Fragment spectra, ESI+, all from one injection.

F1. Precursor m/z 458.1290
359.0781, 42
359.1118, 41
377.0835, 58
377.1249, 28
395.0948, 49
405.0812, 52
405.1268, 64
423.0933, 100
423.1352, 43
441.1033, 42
Precursor ion composition C19H15F3N9O2+; no structure assigned. Elutes at 102 s.
Peaks: 441.1033 = C19H12F3N8O2+ (loss of NH3); 423.1352 = C19H15F2N9O+•; 423.0933 = C19H10F3N8O+ (loss of H2O + NH3); 405.0812 = C19H8F3N8+ (loss of 2 H2O + NH3); 395.0948 = C18H11F2N7O2+•

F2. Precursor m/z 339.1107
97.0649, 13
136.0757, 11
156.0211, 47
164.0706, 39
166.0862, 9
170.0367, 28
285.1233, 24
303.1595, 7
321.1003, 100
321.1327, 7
Likely formula C16H19ClN2O4 ([M+H]+, ion C16H20ClN2O4+). Elutes at 310 s.
Peaks: 321.1003 = C16H18ClN2O3+ (loss of H2O); 285.1233 = C16H17N2O3+ (loss of H3ClO); 170.0367 = C8H9ClNO+; 166.0862 = C9H12NO2+; 164.0706 = C9H10NO2+; 156.0211 = C7H7ClNO+; 136.0757 = C8H10NO+; 97.0649 = C6H9O+

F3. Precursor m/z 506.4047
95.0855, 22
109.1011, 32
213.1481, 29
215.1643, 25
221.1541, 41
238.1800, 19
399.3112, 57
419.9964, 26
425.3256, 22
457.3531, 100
Likely formula C27H52O7 ([M+NH4]+, ion C27H56NO7+). Elutes at 697 s.
Peaks: 457.3531 = C26H49O6+ (loss of CH7NO); 425.3256 = C25H45O5+ (loss of C2H11NO2); 238.1800 = C14H24NO2+; 221.1541 = C14H21O2+; 215.1643 = C12H23O3+; 213.1481 = C12H21O3+; 109.1011 = C8H13+; 95.0855 = C7H11+

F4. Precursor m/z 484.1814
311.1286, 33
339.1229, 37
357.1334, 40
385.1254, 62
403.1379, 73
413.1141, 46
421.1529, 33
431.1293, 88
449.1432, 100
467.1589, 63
Composition C22H30NO11+; not identified further. Elutes at 235 s.
Peaks: 449.1432 = C22H25O10+ (loss of H2O + NH3); 403.1379 = C21H23O8+ (loss of CH7NO3); 357.1334 = C20H21O6+; 339.1229 = C20H19O5+; 311.1286 = C19H19O4+

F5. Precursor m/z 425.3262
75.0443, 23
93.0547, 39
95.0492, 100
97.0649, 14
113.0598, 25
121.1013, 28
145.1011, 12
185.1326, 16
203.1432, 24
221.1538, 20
Best ion formula, uncertain: C25H45O5+. Elutes at 670 s.
Peaks: 221.1538 = C14H21O2+; 203.1432 = C14H19O+; 185.1326 = C14H17+; 145.1011 = C11H13+; 121.1013 = C9H13+; 113.0598 = C6H9O2+; 97.0649 = C6H9O+; 95.0492 = C6H7O+; 93.0547 = C3H9O3+; 75.0443 = C3H7O2+

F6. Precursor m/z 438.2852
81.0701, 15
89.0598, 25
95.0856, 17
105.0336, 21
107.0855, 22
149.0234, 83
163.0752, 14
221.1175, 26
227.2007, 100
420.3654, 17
Likely formula C24H36O6 ([M+NH4]+, ion C24H40NO6+). Elutes at 641 s.
Peaks: 227.2007 = C14H27O2+; 221.1175 = C13H17O3+; 163.0752 = C10H11O2+; 149.0234 = C8H5O3+; 107.0855 = C8H11+; 105.0336 = C7H5O+; 95.0856 = C7H11+; 81.0701 = C6H9+

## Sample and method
Source given for the study: environmental samples
MS platform: Q Exactive
Study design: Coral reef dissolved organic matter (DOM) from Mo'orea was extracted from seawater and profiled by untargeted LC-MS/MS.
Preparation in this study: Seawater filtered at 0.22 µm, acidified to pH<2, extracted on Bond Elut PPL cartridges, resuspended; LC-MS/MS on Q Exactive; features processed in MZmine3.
Material: seawater DOM (PPL extract)
Setting: coral reef, Mo'orea
Method: Q Exactive LC-MS/MS, PPL extract
Data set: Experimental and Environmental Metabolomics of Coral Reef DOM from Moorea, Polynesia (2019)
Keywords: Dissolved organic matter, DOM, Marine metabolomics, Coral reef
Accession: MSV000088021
